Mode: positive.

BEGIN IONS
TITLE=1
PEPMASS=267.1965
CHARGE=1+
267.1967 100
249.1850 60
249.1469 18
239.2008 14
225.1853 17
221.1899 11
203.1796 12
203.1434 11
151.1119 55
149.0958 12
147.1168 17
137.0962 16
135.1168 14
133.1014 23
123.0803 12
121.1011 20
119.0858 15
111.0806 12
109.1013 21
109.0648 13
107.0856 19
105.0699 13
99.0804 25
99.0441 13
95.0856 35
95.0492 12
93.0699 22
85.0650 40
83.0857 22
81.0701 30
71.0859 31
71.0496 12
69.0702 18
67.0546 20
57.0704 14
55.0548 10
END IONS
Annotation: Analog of FA 18:3;O; mass difference -28.0313, -C2H4. That gives C16H26O3 ([M+H]+). Suggests C2H4 fewer (chain two carbons shorter). The scaffold is a hypothesis. It comes off at 4.7 min.
Peak formulas, by exact mass: m/z 55.0548 C4H7+ | m/z 57.0704 C4H9+ | m/z 67.0546 C5H7+ | m/z 69.0702 C5H9+ | m/z 71.0496 C4H7O+ | m/z 71.0859 C5H11+ | m/z 81.0701 C6H9+ | m/z 83.0857 C6H11+ | m/z 85.0650 C5H9O+ | m/z 93.0699 C7H9+ | m/z 95.0492 C6H7O+ | m/z 95.0856 C7H11+ | m/z 99.0804 C6H11O+ | m/z 105.0699 C8H9+ | m/z 107.0856 C8H11+ | m/z 109.0648 C7H9O+ | m/z 109.1013 C8H13+ | m/z 119.0858 C9H11+ | m/z 135.1168 C10H15+ | m/z 137.0962 C9H13O+ | m/z 147.1168 C11H15+ | m/z 151.1119 C10H15O+ | m/z 249.1850 C16H25O2+ | m/z 267.1967 precursor

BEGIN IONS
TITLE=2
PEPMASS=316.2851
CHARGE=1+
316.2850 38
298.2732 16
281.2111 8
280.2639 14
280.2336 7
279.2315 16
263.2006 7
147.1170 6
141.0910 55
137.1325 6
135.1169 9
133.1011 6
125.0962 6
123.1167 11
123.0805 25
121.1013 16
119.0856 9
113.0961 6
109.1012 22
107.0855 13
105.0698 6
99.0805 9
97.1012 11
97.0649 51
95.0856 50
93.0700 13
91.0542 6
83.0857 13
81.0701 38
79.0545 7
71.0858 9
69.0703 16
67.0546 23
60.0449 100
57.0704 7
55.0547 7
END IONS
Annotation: Ion C18H38NO3+, likely [M+H]+ of C18H37NO3; structure open. It comes off at 4.8 min.
Peak formulas, by exact mass: m/z 55.0547 C4H7+ | m/z 57.0704 C4H9+ | m/z 60.0449 C2H6NO+ | m/z 67.0546 C5H7+ | m/z 69.0703 C5H9+ | m/z 71.0858 C5H11+ | m/z 79.0545 C6H7+ | m/z 81.0701 C6H9+ | m/z 83.0857 C6H11+ | m/z 91.0542 C7H7+ | m/z 93.0700 C7H9+ | m/z 95.0856 C7H11+ | m/z 97.0649 C6H9O+ | m/z 97.1012 C7H13+ | m/z 99.0805 C6H11O+ | m/z 105.0698 C8H9+ | m/z 107.0855 C8H11+ | m/z 109.1012 C8H13+ | m/z 113.0961 C7H13O+ | m/z 119.0856 C9H11+ | m/z 123.1167 C9H15+ | m/z 135.1169 C10H15+ | m/z 137.1325 C10H17+ | m/z 141.0910 C8H13O2+ | m/z 147.1170 C11H15+ | m/z 280.2639 C18H34NO+ | m/z 298.2732 C18H36NO2+ | m/z 316.2850 precursor

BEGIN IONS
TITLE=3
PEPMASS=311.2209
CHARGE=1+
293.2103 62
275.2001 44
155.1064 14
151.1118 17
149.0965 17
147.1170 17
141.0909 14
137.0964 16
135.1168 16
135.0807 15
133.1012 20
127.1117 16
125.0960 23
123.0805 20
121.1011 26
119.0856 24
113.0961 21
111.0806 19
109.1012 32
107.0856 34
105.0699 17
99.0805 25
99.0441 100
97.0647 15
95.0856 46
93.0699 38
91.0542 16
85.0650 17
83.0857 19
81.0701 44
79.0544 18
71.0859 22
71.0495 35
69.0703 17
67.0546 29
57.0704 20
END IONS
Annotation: The ion is C18H31O4+. It comes off at 4.8 min.
Peak formulas, by exact mass: m/z 57.0704 C4H9+ | m/z 67.0546 C5H7+ | m/z 69.0703 C5H9+ | m/z 71.0495 C4H7O+ | m/z 71.0859 C5H11+ | m/z 79.0544 C6H7+ | m/z 81.0701 C6H9+ | m/z 83.0857 C6H11+ | m/z 85.0650 C5H9O+ | m/z 91.0542 C7H7+ | m/z 93.0699 C7H9+ | m/z 95.0856 C7H11+ | m/z 97.0647 C6H9O+ | m/z 99.0441 C5H7O2+ | m/z 99.0805 C6H11O+ | m/z 105.0699 C8H9+ | m/z 107.0856 C8H11+ | m/z 109.1012 C8H13+ | m/z 111.0806 C7H11O+ | m/z 113.0961 C7H13O+ | m/z 119.0856 C9H11+ | m/z 127.1117 C8H15O+ | m/z 135.1168 C10H15+ | m/z 137.0964 C9H13O+ | m/z 141.0909 C8H13O2+ | m/z 147.1170 C11H15+ | m/z 149.0965 C10H13O+ | m/z 151.1118 C10H15O+ | m/z 155.1064 C9H15O2+ | m/z 275.2001 C18H27O2+ | m/z 293.2103 C18H29O3+

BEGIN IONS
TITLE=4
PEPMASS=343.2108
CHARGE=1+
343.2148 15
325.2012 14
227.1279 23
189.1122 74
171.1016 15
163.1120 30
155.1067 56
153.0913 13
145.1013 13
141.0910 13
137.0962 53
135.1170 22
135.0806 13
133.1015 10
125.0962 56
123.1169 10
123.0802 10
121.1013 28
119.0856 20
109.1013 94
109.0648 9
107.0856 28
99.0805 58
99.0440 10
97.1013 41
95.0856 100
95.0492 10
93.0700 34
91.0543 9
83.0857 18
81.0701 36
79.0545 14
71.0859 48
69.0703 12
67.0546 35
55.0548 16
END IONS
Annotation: Ion C18H31O6+, likely [M+H]+ of C18H30O6; structure open. It comes off at 4.9 min.
Peak formulas, by exact mass: m/z 55.0548 C4H7+ | m/z 67.0546 C5H7+ | m/z 69.0703 C5H9+ | m/z 71.0859 C5H11+ | m/z 79.0545 C6H7+ | m/z 81.0701 C6H9+ | m/z 83.0857 C6H11+ | m/z 91.0543 C7H7+ | m/z 93.0700 C7H9+ | m/z 95.0492 C6H7O+ | m/z 95.0856 C7H11+ | m/z 97.1013 C7H13+ | m/z 99.0440 C5H7O2+ | m/z 99.0805 C6H11O+ | m/z 107.0856 C8H11+ | m/z 109.0648 C7H9O+ | m/z 109.1013 C8H13+ | m/z 119.0856 C9H11+ | m/z 123.1169 C9H15+ | m/z 135.1170 C10H15+ | m/z 137.0962 C9H13O+ | m/z 141.0910 C8H13O2+ | m/z 145.1013 C11H13+ | m/z 153.0913 C9H13O2+ | m/z 155.1067 C9H15O2+ | m/z 163.1120 C11H15O+ | m/z 171.1016 C9H15O3+ | m/z 189.1122 C9H17O4+ | m/z 227.1279 C12H19O4+ | m/z 325.2012 C18H29O5+ | m/z 343.2148 precursor

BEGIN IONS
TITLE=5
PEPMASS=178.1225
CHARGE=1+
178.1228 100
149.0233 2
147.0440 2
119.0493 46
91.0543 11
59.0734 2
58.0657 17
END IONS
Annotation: The ion is C11H16NO+. Likely class: Benzene and substituted derivatives. It comes off at 4.8 min.
Peak formulas, by exact mass: m/z 58.0657 C3H8N+ | m/z 91.0543 C7H7+ | m/z 119.0493 C8H7O+ | m/z 178.1228 precursor
Structure candidates for C11H16NO [M]+, most likely first: (3-formylphenyl)methyl-trimethylazanium, C[N+](C)(C)Cc1cccc(C=O)c1 0.31 | (2-formylphenyl)methyl-trimethylazanium, C[N+](C)(C)Cc1ccccc1C=O 0.27 | trimethyl(phenacyl)azanium, C[N+](C)(C)CC(=O)c1ccccc1 0.16 | (4-formylphenyl)methyl-trimethylazanium, C[N+](C)(C)Cc1ccc(C=O)cc1 0.04 | other 0.22

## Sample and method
Species: Homo sapiens
Mass spectrometer: Q Exactive
Material: arm skin
Extract: ethanol-water (9:1)
Method: C18 positive ESI, Q Exactive
Clinical group: healthy
Study: Amerindians UrbanizationGradient
Repository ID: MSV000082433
